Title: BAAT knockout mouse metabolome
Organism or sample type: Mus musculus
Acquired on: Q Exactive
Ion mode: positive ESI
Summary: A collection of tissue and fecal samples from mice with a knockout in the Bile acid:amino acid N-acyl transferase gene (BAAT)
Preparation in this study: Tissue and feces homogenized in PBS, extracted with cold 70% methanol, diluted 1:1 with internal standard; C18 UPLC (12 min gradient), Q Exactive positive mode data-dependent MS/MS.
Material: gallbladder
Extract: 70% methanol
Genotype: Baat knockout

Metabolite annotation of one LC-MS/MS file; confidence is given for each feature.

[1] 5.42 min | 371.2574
strong (>30%): 371.257 [precursor] 353.247 [C24H33O2+ (loss of H2O)] 159.117 [C12H15+] 145.101 [C11H13+] 105.070 [C8H9+]
medium (5-30%): 335.236 [C24H31O+ (loss of 2 H2O)] 311.235 [C22H31O+ (loss of C2H4O2)] 255.210 [C19H27+ (loss of C5H8O3)] 253.194 [C19H25+ (loss of C5H10O3)] 197.132 [C15H17+ (loss of C9H18O3)] 185.133 [C14H17+ (loss of C10H18O3)] 183.117 [C14H15+ (loss of C10H20O3)] 173.132 [C13H17+ (loss of C11H18O3)] 171.117 [C13H15+] 161.132 [C12H17+] 157.101 [C12H13+] 147.117 [C11H15+] 143.085 [C11H11+] 135.117 [C10H15+] 133.101 [C10H13+] 131.086 [C10H11+] 121.101 [C9H13+] 119.085 [C9H11+] 109.101 [C8H13+] 107.085 [C8H11+] 95.085 [C7H11+] 93.070 [C7H9+] 81.070 [C6H9+]
Which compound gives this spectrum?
The ion is C24H35O3+. Class: Steroids and steroid derivatives. Confidence 1.00.

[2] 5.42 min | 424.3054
strong (>30%): 389.268 [C24H37O4+ (loss of H2O + NH3)] 371.257 [C24H35O3+ (loss of 2 H2O + NH3)] 353.247 [C24H33O2+ (loss of H9NO3)]
medium (5-30%): 407.278 [C24H39O5+ (loss of NH3)] 406.265 405.263 388.256 387.253 370.244 273.221 [C19H29O+ (loss of C5H13NO4)] 255.211 253.196 185.133 [C14H17+] 161.132 [C12H17+] 159.117 [C12H15+] 157.101 [C12H13+] 147.117 [C11H15+] 145.101 [C11H13+] 143.086 [C11H11+] 133.101 [C10H13+] 131.085 [C10H11+] 119.085 [C9H11+] 109.101 [C8H13+] 107.085 [C8H11+] 105.070 [C8H9+] 95.085 [C7H11+] 93.070 [C7H9+] 81.070 [C6H9+]
Identity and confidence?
Likely formula C24H38O5 ([M+NH4]+, ion C24H42NO5+). Class: Steroids and steroid derivatives. Confidence 1.00.
Candidates for C24H38O5 [M+NH4]+, with the chance of each: 0.17 3-Dehydrocholic acid, CC(CCC(=O)O)C1CCC2C3C(O)CC4CC(=O)CCC4(C)C3CC(O)C12C; 0.04 3alpha,6beta,7beta-Trihydroxy-5beta-chol-22-en-24-oic Acid, CC(C=CC(=O)O)C1CCC2C3C(O)C(O)C4CC(O)CCC4(C)C3CCC12C; 0.79 none of these

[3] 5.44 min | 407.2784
strong (>30%): 389.267 [C24H37O4+ (loss of H2O)] 371.257 [C24H35O3+ (loss of 2 H2O)] 353.246 [C24H33O2+ (loss of 3 H2O)] 273.220 [C19H29O+ (loss of C5H10O4)] 255.210 [C19H27+ (loss of C5H12O5)] 159.117 [C12H15+] 145.101 [C11H13+] 107.085 [C8H11+]
medium (5-30%): 271.205 [C19H27O+ (loss of C5H12O4)] 253.195 199.149 [C15H19+] 185.132 [C14H17+] 173.132 [C13H17+] 171.117 [C13H15+] 161.132 [C12H17+] 157.101 [C12H13+] 147.117 [C11H15+] 143.085 [C11H11+] 135.117 [C10H15+] 133.101 [C10H13+] 131.085 [C10H11+] 121.101 [C9H13+] 119.085 [C9H11+] 105.070 [C8H9+] 95.085 [C7H11+] 93.070 [C7H9+] 81.070 [C6H9+] 79.054 [C6H7+]
Identity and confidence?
The ion is C24H39O5+. Confidence 1.00.

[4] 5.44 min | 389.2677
strong (>30%): 389.268 [precursor] 371.257 [C24H35O3+ (loss of H2O)] 353.247 [C24H33O2+ (loss of 2 H2O)] 273.221 [C19H29O+ (loss of C5H8O3)] 255.210 [C19H27+ (loss of C5H10O4)] 159.117 [C12H15+] 147.117 [C11H15+] 145.101 [C11H13+] 107.085 [C8H11+] 105.070 [C8H9+] 95.085 [C7H11+]
medium (5-30%): 335.236 [C24H31O+ (loss of 3 H2O)] 271.206 [C19H27O+ (loss of C5H10O3)] 253.194 [C19H25+ (loss of C5H12O4)] 211.148 [C16H19+ (loss of C8H18O4)] 185.132 [C14H17+] 173.132 [C13H17+] 171.117 [C13H15+] 161.133 [C12H17+] 157.101 [C12H13+] 143.085 [C11H11+] 135.117 [C10H15+] 133.101 [C10H13+] 131.085 [C10H11+] 121.101 [C9H13+] 119.085 [C9H11+] 93.070 [C7H9+] 81.070 [C6H9+]
What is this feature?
The ion is C24H37O4+. Confidence 0.98.

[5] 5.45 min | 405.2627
strong (>30%): 387.252 [C24H35O4+ (loss of H2O)] 369.242 [C24H33O3+ (loss of 2 H2O)] 351.231 [C24H31O2+ (loss of 3 H2O)] 333.220 [C24H29O+ (loss of H8O4)]
medium (5-30%): 225.128 223.148 181.123 [C11H17O2+] 171.117 [C13H15+] 169.102 [C13H13+] 163.111 [C11H15O+] 159.117 [C12H15+] 157.101 [C12H13+] 155.086 [C12H11+] 145.101 [C11H13+] 143.086 [C11H11+] 135.117 [C10H15+] 133.101 [C10H13+] 131.086 [C10H11+] 121.101 [C9H13+] 119.086 [C9H11+] 107.085 [C8H11+] 105.070 [C8H9+] 95.085 [C7H11+] 93.070 [C7H9+] 91.054 [C7H7+] 81.070 [C6H9+] 79.055 [C6H7+] 55.055 [C4H7+]
What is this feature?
The ion is C24H37O5+. Confidence 1.00.

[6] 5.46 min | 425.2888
strong (>30%): 389.268 [C24H37O4+ (loss of 2 H2O)] 371.257 [C24H35O3+ (loss of 3 H2O)] 353.247 [C24H33O2+ (loss of H8O4)] 255.210 253.195
medium (5-30%): 283.241 [C21H31+ (loss of C3H10O6)] 273.220 [C19H29O+ (loss of C5H12O5)] 213.163 [C16H21+] 185.132 [C14H17+] 173.132 [C13H17+] 171.116 [C13H15+] 169.086 [C9H13O3+] 161.132 [C12H17+] 159.117 [C12H15+] 157.101 [C12H13+] 147.117 [C11H15+] 145.101 [C11H13+] 143.085 [C11H11+] 133.101 [C10H13+] 131.086 [C10H11+] 121.101 [C9H13+] 119.086 [C9H11+] 109.101 [C8H13+] 107.085 [C8H11+] 105.070 [C8H9+] 95.085 [C7H11+] 93.070 [C7H9+] 81.070 [C6H9+]
Annotation?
The ion is C24H41O6+. Confidence 0.93.

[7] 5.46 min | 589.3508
strong (>30%): 536.303 [C29H46NO6S+ (loss of 2 H2O + NH3)] 518.292 [C29H44NO5S+ (loss of H9NO3)] 126.022 [C2H8NO3S+]
medium (5-30%): 500.282 [C29H42NO4S+ (loss of H11NO4)] 411.289 393.279 365.282 319.241 236.058 [C8H14NO5S+] 199.148 [C15H19+] 187.148 [C14H19+] 185.132 [C14H17+] 173.133 [C13H17+] 171.117 [C13H15+] 161.132 [C12H17+] 159.117 [C12H15+] 157.101 [C12H13+] 147.117 [C11H15+] 145.101 [C11H13+] 133.101 [C10H13+] 121.101 [C9H13+] 119.085 [C9H11+] 107.086 [C8H11+] 105.070 [C8H9+] 95.085 [C7H11+] 93.070 [C7H9+] 83.049 [C5H7O+] 81.070 [C6H9+]
Best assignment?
Likely formula C29H49NO8S ([M+NH4]+, ion C29H53N2O8S+). Confidence 0.96.

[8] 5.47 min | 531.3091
strong (>30%): 496.271 [C26H42NO6S+ (loss of H2O + NH3)] 478.261 [C26H40NO5S+ (loss of 2 H2O + NH3)] 460.250 [C26H38NO4S+ (loss of H9NO3)] 335.236 126.022 [C2H8NO3S+]
medium (5-30%): 353.247 317.225 271.205 253.195 227.143 [C16H19O+] 211.149 [C16H19+] 209.132 208.064 197.132 [C15H17+] 183.116 [C14H15+] 171.117 [C13H15+] 159.117 [C12H15+] 157.101 [C12H13+] 147.117 [C11H15+] 145.101 [C11H13+] 143.086 [C11H11+] 133.101 [C10H13+] 119.085 [C9H11+] 107.085 [C8H11+] 105.070 [C8H9+] 95.085 [C7H11+] 93.070 [C7H9+] 81.070 [C6H9+]
Which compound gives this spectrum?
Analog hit: a known compound | CC(CCC(=O)O)C1CCC2C3C(O)CC4CC(NCCS(=O)(=O)O)CCC4(C)C3CC(O)C12C | [M+NH4]+ | delta -2.0157 | -H2. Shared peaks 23, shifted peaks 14. That gives C26H43NO7S ([M+NH4]+). Most simply two fewer hydrogens (one more ring or double bond), position undetermined. The link is tentative.

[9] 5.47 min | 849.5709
strong (>30%): 407.278 [C24H39O5+] 389.268 [C24H37O4+] 371.257 [C24H35O3+] 353.246 [C24H33O2+] 255.210 [C19H27+] 253.195 [C19H25+]
medium (5-30%): 293.226 [C22H29+] 283.242 [C21H31+] 213.163 [C16H21+] 199.148 [C15H19+] 173.132 [C13H17+] 171.117 [C13H15+] 161.132 [C12H17+] 159.117 [C12H15+] 157.101 [C12H13+] 147.117 [C11H15+] 145.101 [C11H13+] 143.085 [C11H11+] 135.117 [C10H15+] 133.101 [C10H13+] 131.085 [C10H11+] 121.101 [C9H13+] 119.085 [C9H11+] 107.085 [C8H11+] 105.070 [C8H9+] 95.085 [C7H11+] 93.070 [C7H9+] 81.070 [C6H9+]
Identity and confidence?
The ion is C48H81O12+. Class: Steroids and steroid derivatives. Confidence 0.96.

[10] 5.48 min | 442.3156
strong (>30%): 389.268 [C24H37O4+ (loss of 2 H2O + NH3)] 371.257 [C24H35O3+ (loss of H9NO3)] 353.247 [C24H33O2+ (loss of H11NO4)] 255.210 253.195
medium (5-30%): 407.279 [C24H39O5+ (loss of H2O + NH3)] 283.242 [C21H31+ (loss of C3H13NO6)] 213.163 [C16H21+] 199.148 [C15H19+] 197.132 [C15H17+] 185.132 [C14H17+] 183.117 [C14H15+] 173.132 [C13H17+] 171.117 [C13H15+] 169.086 [C9H13O3+] 161.132 [C12H17+] 159.117 [C12H15+] 157.101 [C12H13+] 147.117 [C11H15+] 145.101 [C11H13+] 143.086 [C11H11+] 133.101 [C10H13+] 119.086 [C9H11+] 107.085 [C8H11+] 105.070 [C8H9+] 95.086 [C7H11+] 93.070 [C7H9+] 81.070 [C6H9+]
What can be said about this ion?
Likely formula C24H40O6 ([M+NH4]+, ion C24H44NO6+). Confidence 0.96.
Candidates for C24H40O6 [M+NH4]+, with the chance of each: 0.05 1b,3a,7b-Trihydroxy-5b-cholanoic acid, CC12CCC3C(C(O)CC4CC(O)CC(O)C43C)C1CCC2C(O)CCCC(=O)O; 0.04 CC(CC(O)C(=O)O)C1CC(O)C2C3C(O)CC4CC(O)CCC4(C)C3CCC12C; 0.03 CC(C(O)CC(=O)O)C1CCC2C3C(O)CC4CC(O)CCC4(C)C3CC(O)C12C; 0.88 none of these

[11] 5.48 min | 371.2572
strong (>30%): 371.257 [precursor] 353.247 [C24H33O2+ (loss of H2O)] 255.210 253.194 105.070 [C8H9+]
medium (5-30%): 283.242 213.163 [C16H21+ (loss of C8H14O3)] 199.148 [C15H19+ (loss of C9H16O3)] 185.133 [C14H17+ (loss of C10H18O3)] 173.132 [C13H17+ (loss of C11H18O3)] 171.117 [C13H15+] 161.133 [C12H17+] 159.117 [C12H15+] 157.101 [C12H13+] 147.117 [C11H15+] 145.101 [C11H13+] 143.086 [C11H11+] 135.117 [C10H15+] 133.101 [C10H13+] 131.086 [C10H11+] 121.101 [C9H13+] 119.085 [C9H11+] 109.101 [C8H13+] 107.085 [C8H11+] 95.085 [C7H11+] 93.070 [C7H9+] 81.070 [C6H9+] 79.054 [C6H7+]
What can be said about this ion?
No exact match. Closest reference: 9-acetyl-17-hydroxy-10,14-dimethyl-20-oxahexacyclo[11.9.0.0<2,10>.0<4,9>.0<14, 19>.0<19,21>]docosane, CC(=O)C12CCCCC1CC1C3CC4OC45CC(O)CCC5(C)C3CCC12C ([M+H-H2O]+ 369.2788), shifted by +1.9793 (+O -CH2). (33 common, 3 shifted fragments) Ion formula C24H35O3+. The link is tentative. Co-elutes with 6, which gives this ion as a fragment: possibly formed in the source.

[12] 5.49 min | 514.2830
strong (>30%): 496.310 271.205 [C19H27O+] 253.194 [C19H25+] 108.048 [C3H10NOS+] 106.032 [C3H8NOS+] 88.021 [C3H6NS+]
medium (5-30%): 497.312 478.298 461.291 460.249 [C23H40O7S+•] 442.277 353.246 [C24H33O2+ (loss of C2H11NO5S)] 335.237 [C24H31O+ (loss of C2H13NO6S)] 209.132 [C16H17+] 159.117 [C12H15+] 157.101 [C12H13+] 147.117 [C11H15+] 145.101 [C11H13+] 143.086 [C11H11+] 126.022 [C2H8NO3S+] 119.085 [C9H11+] 107.086 [C8H11+] 105.070 [C8H9+] 98.060 [C5H8NO+] 95.085 [C7H11+] 93.070 [C7H9+] 81.070 [C6H9+] 61.011 [C2H5S+]
Identity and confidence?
Likely formula C26H43NO7S ([M+H]+, ion C26H44NO7S+). Confidence 0.93.
